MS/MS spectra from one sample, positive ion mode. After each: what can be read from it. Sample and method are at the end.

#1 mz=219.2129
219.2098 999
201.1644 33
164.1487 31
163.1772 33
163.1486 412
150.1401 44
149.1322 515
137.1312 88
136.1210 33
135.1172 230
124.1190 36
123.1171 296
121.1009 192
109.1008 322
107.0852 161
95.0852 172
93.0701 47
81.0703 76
Ion formula C16H27+; adduct and structure open. (p = 1.00). RT = 1029 s.
Fragment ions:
81.0703 C6H9+
93.0701 C7H9+
95.0852 C7H11+
107.0852 C8H11+
109.1008 C8H13+
135.1172 C10H15+
137.1312 C10H17+
163.1486 C12H19+
219.2098 C16H27+ (precursor)

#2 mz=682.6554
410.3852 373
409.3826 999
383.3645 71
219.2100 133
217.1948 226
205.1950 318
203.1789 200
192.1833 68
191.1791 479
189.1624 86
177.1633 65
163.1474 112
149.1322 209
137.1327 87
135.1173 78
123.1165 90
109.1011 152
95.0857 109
C46H84NO2+; most likely C46H80O2 as [M+NH4]+. No structure assigned. (p = 0.93). RT = 1030 s.
Fragment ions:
95.0857 C7H11+
109.1011 C8H13+
135.1173 C10H15+
137.1327 C10H17+
163.1474 C12H19+
177.1633 C13H21+
189.1624 C14H21+
191.1791 C14H23+
203.1789 C15H23+
205.1950 C15H25+
217.1948 C16H25+
219.2100 C16H27+
383.3645 C28H47+
409.3826 C30H49+

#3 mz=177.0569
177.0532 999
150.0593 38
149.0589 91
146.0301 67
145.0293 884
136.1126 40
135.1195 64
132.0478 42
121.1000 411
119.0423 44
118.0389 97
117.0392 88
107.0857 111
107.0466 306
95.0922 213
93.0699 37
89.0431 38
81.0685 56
No confident match or formula. RT = 1030 s

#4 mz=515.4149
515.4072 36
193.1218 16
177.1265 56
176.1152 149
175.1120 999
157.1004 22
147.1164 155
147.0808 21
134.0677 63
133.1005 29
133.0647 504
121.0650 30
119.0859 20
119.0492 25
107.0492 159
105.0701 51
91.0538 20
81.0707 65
No annotation. RT = 1040 s

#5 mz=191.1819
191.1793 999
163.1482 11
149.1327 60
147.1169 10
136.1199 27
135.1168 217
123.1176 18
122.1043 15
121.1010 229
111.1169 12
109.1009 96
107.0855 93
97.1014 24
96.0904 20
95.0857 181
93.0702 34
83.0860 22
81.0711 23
Ion formula C14H23+; adduct and structure open. (p = 1.00). RT = 1042 s.
Fragment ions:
81.0711 C6H9+
83.0860 C6H11+
93.0702 C7H9+
95.0857 C7H11+
97.1014 C7H13+
107.0855 C8H11+
109.1009 C8H13+
111.1169 C8H15+
135.1168 C10H15+
163.1482 C12H19+
191.1793 C14H23+ (precursor)

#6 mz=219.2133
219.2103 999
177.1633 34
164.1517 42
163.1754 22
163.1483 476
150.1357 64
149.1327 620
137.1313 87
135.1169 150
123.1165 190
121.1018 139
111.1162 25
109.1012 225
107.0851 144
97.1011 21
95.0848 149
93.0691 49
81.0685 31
Ion formula C16H27+; adduct and structure open. (p = 1.00). RT = 1043 s.
Fragment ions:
81.0685 C6H9+
93.0691 C7H9+
95.0848 C7H11+
107.0851 C8H11+
109.1012 C8H13+
111.1162 C8H15+
135.1169 C10H15+
137.1313 C10H17+
163.1483 C12H19+
177.1633 C13H21+
219.2103 C16H27+ (precursor)

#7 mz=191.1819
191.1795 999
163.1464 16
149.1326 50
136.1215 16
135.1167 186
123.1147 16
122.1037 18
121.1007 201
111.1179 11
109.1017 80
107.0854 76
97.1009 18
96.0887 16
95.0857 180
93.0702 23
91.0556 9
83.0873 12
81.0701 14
Ion formula C14H23+; adduct and structure open. (p = 1.00). RT = 1044 s.
Fragment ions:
81.0701 C6H9+
83.0873 C6H11+
91.0556 C7H7+
93.0702 C7H9+
95.0857 C7H11+
97.1009 C7H13+
107.0854 C8H11+
109.1017 C8H13+
111.1179 C8H15+
135.1167 C10H15+
163.1464 C12H19+
191.1795 C14H23+ (precursor)

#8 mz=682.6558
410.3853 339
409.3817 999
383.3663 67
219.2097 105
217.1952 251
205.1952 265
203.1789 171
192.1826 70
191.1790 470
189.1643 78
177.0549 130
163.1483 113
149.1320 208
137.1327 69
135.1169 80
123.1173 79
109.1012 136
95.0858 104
C46H84NO2+; most likely C46H80O2 as [M+NH4]+. No structure assigned. (p = 0.93). RT = 1046 s.
Fragment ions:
95.0858 C7H11+
109.1012 C8H13+
135.1169 C10H15+
137.1327 C10H17+
163.1483 C12H19+
189.1643 C14H21+
191.1790 C14H23+
203.1789 C15H23+
205.1952 C15H25+
217.1952 C16H25+
219.2097 C16H27+
383.3663 C28H47+
409.3817 C30H49+

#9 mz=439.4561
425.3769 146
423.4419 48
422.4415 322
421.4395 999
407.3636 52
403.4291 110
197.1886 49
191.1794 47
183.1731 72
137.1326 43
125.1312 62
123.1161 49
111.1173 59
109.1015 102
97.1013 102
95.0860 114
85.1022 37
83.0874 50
C29H59O2+; most likely C29H58O2 as [M+H]+. No structure assigned. (p = 0.97). RT = 1047 s.
Fragment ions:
83.0874 C6H11+
95.0860 C7H11+
97.1013 C7H13+
109.1015 C8H13+
111.1173 C8H15+
125.1312 C9H17+
137.1326 C10H17+
183.1731 C12H23O+
191.1794 C14H23+
197.1886 C13H25O+
403.4291 C29H55+
421.4395 C29H57O+

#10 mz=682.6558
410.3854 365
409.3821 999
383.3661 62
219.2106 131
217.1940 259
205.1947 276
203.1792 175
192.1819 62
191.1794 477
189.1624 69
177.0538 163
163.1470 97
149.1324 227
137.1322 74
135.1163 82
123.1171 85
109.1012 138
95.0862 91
C46H84NO2+; most likely C46H80O2 as [M+NH4]+. No structure assigned. (p = 0.93). RT = 1047 s.
Fragment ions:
95.0862 C7H11+
109.1012 C8H13+
135.1163 C10H15+
137.1322 C10H17+
163.1470 C12H19+
189.1624 C14H21+
191.1794 C14H23+
203.1792 C15H23+
205.1947 C15H25+
217.1940 C16H25+
219.2106 C16H27+
383.3661 C28H47+
409.3821 C30H49+

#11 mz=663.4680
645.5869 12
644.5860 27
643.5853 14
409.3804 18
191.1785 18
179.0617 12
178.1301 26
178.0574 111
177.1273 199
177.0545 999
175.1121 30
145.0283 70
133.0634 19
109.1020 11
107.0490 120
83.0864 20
Ion formula C42H63O6+; adduct and structure open. (p = 0.95). RT = 1049 s.
Fragment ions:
107.0490 C7H7O+
145.0283 C9H5O2+
177.0545 C10H9O3+
177.1273 C12H17O+

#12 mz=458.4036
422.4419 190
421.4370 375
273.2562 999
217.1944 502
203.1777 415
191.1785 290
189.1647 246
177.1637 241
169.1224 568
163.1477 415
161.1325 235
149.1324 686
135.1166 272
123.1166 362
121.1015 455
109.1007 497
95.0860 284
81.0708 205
C30H52NO2+; most likely C30H48O2 as [M+NH4]+. No structure assigned. (p = 0.93). RT = 1056 s.
Fragment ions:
81.0708 C6H9+
95.0860 C7H11+
109.1007 C8H13+
135.1166 C10H15+
161.1325 C12H17+
163.1477 C12H19+
169.1224 C10H17O2+
177.1637 C13H21+
189.1647 C14H21+
191.1785 C14H23+
203.1777 C15H23+
217.1944 C16H25+
273.2562 C20H33+

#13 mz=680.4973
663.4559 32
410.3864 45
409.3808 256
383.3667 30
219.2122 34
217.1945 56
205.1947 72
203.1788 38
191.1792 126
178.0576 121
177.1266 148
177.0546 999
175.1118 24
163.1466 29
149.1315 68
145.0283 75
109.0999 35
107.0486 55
C42H66NO6+; most likely C42H62O6 as [M+NH4]+. No structure assigned. (p = 0.94). RT = 1059 s.
Fragment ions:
107.0486 C7H7O+
145.0283 C9H5O2+
177.0546 C10H9O3+
177.1266 C12H17O+
191.1792 C14H23+
205.1947 C15H25+
217.1945 C16H25+
409.3808 C30H49+

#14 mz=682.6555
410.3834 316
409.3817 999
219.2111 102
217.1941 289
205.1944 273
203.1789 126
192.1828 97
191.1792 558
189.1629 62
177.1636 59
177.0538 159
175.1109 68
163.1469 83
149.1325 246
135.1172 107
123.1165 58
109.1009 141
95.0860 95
C46H84NO2+; most likely C46H80O2 as [M+NH4]+. No structure assigned. (p = 0.92). RT = 1074 s.
Fragment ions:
95.0860 C7H11+
109.1009 C8H13+
135.1172 C10H15+
163.1469 C12H19+
175.1109 C12H15O+
177.1636 C13H21+
189.1629 C14H21+
191.1792 C14H23+
203.1789 C15H23+
205.1944 C15H25+
217.1941 C16H25+
219.2111 C16H27+
409.3817 C30H49+

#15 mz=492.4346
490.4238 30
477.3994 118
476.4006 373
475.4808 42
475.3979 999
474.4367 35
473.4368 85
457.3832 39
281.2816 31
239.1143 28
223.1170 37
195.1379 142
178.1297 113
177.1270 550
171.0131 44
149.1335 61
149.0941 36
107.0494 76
Unassigned. RT = 1076 s

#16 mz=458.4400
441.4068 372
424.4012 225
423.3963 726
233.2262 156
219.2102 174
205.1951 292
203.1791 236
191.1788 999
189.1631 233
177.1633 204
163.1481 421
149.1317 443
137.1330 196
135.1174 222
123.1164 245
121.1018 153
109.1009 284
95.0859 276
Ion formula C31H56NO+; adduct and structure open. (p = 0.98). RT = 1079 s.
Fragment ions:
95.0859 C7H11+
109.1009 C8H13+
135.1174 C10H15+
137.1330 C10H17+
163.1481 C12H19+
177.1633 C13H21+
189.1631 C14H21+
191.1788 C14H23+
203.1791 C15H23+
205.1951 C15H25+
219.2102 C16H27+
233.2262 C17H29+
423.3963 C31H51+
441.4068 C31H53O+

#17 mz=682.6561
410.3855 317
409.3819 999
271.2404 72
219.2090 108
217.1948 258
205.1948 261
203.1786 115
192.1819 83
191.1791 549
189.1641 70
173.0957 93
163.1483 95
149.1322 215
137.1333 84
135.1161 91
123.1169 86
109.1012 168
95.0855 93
C46H84NO2+; most likely C46H80O2 as [M+NH4]+. No structure assigned. (p = 0.93). RT = 1089 s.
Fragment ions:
95.0855 C7H11+
109.1012 C8H13+
135.1161 C10H15+
137.1333 C10H17+
163.1483 C12H19+
173.0957 C12H13O+
189.1641 C14H21+
191.1791 C14H23+
203.1786 C15H23+
205.1948 C15H25+
217.1948 C16H25+
219.2090 C16H27+
271.2404 C20H31+
409.3819 C30H49+

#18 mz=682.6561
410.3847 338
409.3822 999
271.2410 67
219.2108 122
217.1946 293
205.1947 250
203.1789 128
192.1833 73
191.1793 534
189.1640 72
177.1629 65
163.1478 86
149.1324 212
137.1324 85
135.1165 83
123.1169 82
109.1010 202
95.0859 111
C46H84NO2+; most likely C46H80O2 as [M+NH4]+. No structure assigned. (p = 0.93). RT = 1090 s.
Fragment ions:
95.0859 C7H11+
109.1010 C8H13+
135.1165 C10H15+
137.1324 C10H17+
163.1478 C12H19+
177.1629 C13H21+
189.1640 C14H21+
191.1793 C14H23+
203.1789 C15H23+
205.1947 C15H25+
217.1946 C16H25+
219.2108 C16H27+
271.2410 C20H31+
409.3822 C30H49+

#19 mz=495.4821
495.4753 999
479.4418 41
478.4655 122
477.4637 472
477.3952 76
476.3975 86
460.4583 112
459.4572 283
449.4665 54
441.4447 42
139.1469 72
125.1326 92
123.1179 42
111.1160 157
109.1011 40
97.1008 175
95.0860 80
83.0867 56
Ion formula C32H63O3+; adduct and structure open. (p = 0.99). RT = 1093 s.
Fragment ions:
83.0867 C6H11+
95.0860 C7H11+
97.1008 C7H13+
109.1011 C8H13+
111.1160 C8H15+
125.1326 C9H17+
139.1469 C10H19+
441.4447 C32H57+
449.4665 C31H61O+
459.4572 C32H59O+
477.4637 C32H61O2+
479.4418 C31H59O3+
495.4753 C32H63O3+ (precursor)

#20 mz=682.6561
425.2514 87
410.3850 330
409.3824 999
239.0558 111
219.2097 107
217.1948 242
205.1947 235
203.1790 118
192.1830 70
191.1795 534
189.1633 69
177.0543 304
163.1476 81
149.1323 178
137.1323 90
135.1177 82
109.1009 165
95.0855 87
C46H84NO2+; most likely C46H80O2 as [M+NH4]+. No structure assigned. (p = 0.92). RT = 1105 s.
Fragment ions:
95.0855 C7H11+
109.1009 C8H13+
135.1177 C10H15+
137.1323 C10H17+
163.1476 C12H19+
189.1633 C14H21+
191.1795 C14H23+
203.1790 C15H23+
205.1947 C15H25+
217.1948 C16H25+
219.2097 C16H27+
409.3824 C30H49+

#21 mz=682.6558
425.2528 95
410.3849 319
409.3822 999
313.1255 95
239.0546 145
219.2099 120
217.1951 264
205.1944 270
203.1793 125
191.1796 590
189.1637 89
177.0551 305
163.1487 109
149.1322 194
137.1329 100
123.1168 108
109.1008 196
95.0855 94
C46H84NO2+; most likely C46H80O2 as [M+NH4]+. No structure assigned. (p = 0.91). RT = 1106 s.
Fragment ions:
95.0855 C7H11+
109.1008 C8H13+
137.1329 C10H17+
163.1487 C12H19+
189.1637 C14H21+
191.1796 C14H23+
203.1793 C15H23+
205.1944 C15H25+
217.1951 C16H25+
219.2099 C16H27+
409.3822 C30H49+

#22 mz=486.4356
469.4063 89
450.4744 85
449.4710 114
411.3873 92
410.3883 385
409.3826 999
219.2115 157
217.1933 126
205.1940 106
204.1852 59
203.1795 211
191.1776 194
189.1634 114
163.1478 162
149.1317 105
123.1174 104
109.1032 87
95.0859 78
C32H56NO2+; most likely C32H52O2 as [M+NH4]+. No structure assigned. (p = 0.91). RT = 1112 s.
Structure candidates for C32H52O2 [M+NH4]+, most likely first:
lupeol acetate, C=C(C)C1CCC2(C)CCC3(C)C(CCC4C5(C)CCC(OC(C)=O)C(C)(C)C5CCC43C)C12: 18%
taraxasterol acetate, C=C1CCC2(C)CCC3(C)C(CCC4C5(C)CCC(OC(C)=O)C(C)(C)C5CCC43C)C2C1C: 12%
Germanicol acetate, CC(=O)OC1CCC2(C)C(CCC3(C)C2CCC2C4=CC(C)(C)CCC4(C)CCC23C)C1(C)C: 9%
not listed: 61%
Fragment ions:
95.0859 C7H11+
163.1478 C12H19+
189.1634 C14H21+
191.1776 C14H23+
203.1795 C15H23+
205.1940 C15H25+
217.1933 C16H25+
219.2115 C16H27+
409.3826 C30H49+
469.4063 C32H53O2+

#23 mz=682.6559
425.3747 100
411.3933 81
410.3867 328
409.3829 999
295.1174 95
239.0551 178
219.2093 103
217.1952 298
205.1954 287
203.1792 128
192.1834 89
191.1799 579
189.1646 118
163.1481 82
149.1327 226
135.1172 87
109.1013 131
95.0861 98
C46H84NO2+; most likely C46H80O2 as [M+NH4]+. No structure assigned. (p = 0.91). RT = 1121 s.
Fragment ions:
95.0861 C7H11+
109.1013 C8H13+
135.1172 C10H15+
163.1481 C12H19+
189.1646 C14H21+
191.1799 C14H23+
203.1792 C15H23+
205.1954 C15H25+
217.1952 C16H25+
219.2093 C16H27+
409.3829 C30H49+
425.3747 C30H49O+

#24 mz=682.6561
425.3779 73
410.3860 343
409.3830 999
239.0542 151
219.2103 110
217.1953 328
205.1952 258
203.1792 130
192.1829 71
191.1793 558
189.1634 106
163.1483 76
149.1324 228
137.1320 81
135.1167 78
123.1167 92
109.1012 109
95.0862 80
C46H84NO2+; most likely C46H80O2 as [M+NH4]+. No structure assigned. (p = 0.92). RT = 1123 s.
Fragment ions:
95.0862 C7H11+
109.1012 C8H13+
135.1167 C10H15+
137.1320 C10H17+
163.1483 C12H19+
189.1634 C14H21+
191.1793 C14H23+
203.1792 C15H23+
205.1952 C15H25+
217.1953 C16H25+
219.2103 C16H27+
409.3830 C30H49+
425.3779 C30H49O+

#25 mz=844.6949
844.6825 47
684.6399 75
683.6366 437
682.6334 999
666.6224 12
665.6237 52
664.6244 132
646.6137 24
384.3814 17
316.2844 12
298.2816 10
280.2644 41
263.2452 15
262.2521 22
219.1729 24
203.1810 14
C48H94NO10+; most likely C48H93NO10 as [M+H]+. No structure assigned. (p = 0.95). RT = 1125 s.
Fragment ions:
280.2644 C18H34NO+
664.6244 C42H82NO4+
665.6237 C46H81O2+
682.6334 C42H84NO5+
844.6825 C48H94NO10+ (precursor)

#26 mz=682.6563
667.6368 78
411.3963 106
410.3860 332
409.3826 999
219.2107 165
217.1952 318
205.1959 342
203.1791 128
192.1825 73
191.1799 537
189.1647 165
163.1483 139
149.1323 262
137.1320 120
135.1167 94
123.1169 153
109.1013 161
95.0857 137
C46H84NO2+; most likely C46H80O2 as [M+NH4]+. No structure assigned. (p = 0.93). RT = 1133 s.
Fragment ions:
95.0857 C7H11+
109.1013 C8H13+
135.1167 C10H15+
137.1320 C10H17+
163.1483 C12H19+
189.1647 C14H21+
191.1799 C14H23+
203.1791 C15H23+
205.1959 C15H25+
217.1952 C16H25+
219.2107 C16H27+
409.3826 C30H49+
411.3963 C30H51+

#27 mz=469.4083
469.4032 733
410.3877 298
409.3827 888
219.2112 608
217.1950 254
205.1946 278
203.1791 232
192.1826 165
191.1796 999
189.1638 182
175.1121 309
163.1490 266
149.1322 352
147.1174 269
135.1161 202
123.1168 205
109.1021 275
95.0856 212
Ion formula C32H53O2+; adduct and structure open. (p = 0.99). RT = 1133 s.
Fragment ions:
95.0856 C7H11+
109.1021 C8H13+
135.1161 C10H15+
163.1490 C12H19+
175.1121 C12H15O+
189.1638 C14H21+
191.1796 C14H23+
203.1791 C15H23+
205.1946 C15H25+
217.1950 C16H25+
219.2112 C16H27+
409.3827 C30H49+
469.4032 C32H53O2+ (precursor)

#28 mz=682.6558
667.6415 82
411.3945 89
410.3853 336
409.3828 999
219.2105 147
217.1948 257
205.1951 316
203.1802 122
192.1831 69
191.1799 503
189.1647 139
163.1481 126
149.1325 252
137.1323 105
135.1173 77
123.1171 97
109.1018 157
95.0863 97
C46H84NO2+; most likely C46H80O2 as [M+NH4]+. No structure assigned. (p = 0.93). RT = 1134 s.
Fragment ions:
95.0863 C7H11+
109.1018 C8H13+
135.1173 C10H15+
137.1323 C10H17+
163.1481 C12H19+
189.1647 C14H21+
191.1799 C14H23+
203.1802 C15H23+
205.1951 C15H25+
217.1948 C16H25+
219.2105 C16H27+
409.3828 C30H49+
411.3945 C30H51+

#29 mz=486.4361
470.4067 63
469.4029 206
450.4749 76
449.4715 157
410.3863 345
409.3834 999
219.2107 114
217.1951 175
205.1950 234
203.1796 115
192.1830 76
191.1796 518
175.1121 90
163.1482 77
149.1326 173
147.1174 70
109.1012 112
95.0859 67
C32H56NO2+; most likely C32H52O2 as [M+NH4]+. No structure assigned. (p = 0.91). RT = 1135 s.
Structure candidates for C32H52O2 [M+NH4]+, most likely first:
lupeol acetate, C=C(C)C1CCC2(C)CCC3(C)C(CCC4C5(C)CCC(OC(C)=O)C(C)(C)C5CCC43C)C12: 18%
taraxasterol acetate, C=C1CCC2(C)CCC3(C)C(CCC4C5(C)CCC(OC(C)=O)C(C)(C)C5CCC43C)C2C1C: 12%
Germanicol acetate, CC(=O)OC1CCC2(C)C(CCC3(C)C2CCC2C4=CC(C)(C)CCC4(C)CCC23C)C1(C)C: 9%
not listed: 61%
Fragment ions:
95.0859 C7H11+
109.1012 C8H13+
163.1482 C12H19+
175.1121 C12H15O+
191.1796 C14H23+
203.1796 C15H23+
205.1950 C15H25+
217.1951 C16H25+
219.2107 C16H27+
409.3834 C30H49+
469.4029 C32H53O2+

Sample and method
Organism: Euphorbia hyssopifolia
Mass spectrometer: Maxis II q-TOF
Preparation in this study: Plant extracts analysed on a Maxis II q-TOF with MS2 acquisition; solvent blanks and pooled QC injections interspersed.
This injection: material: stem
Title: Various plant parts
Repository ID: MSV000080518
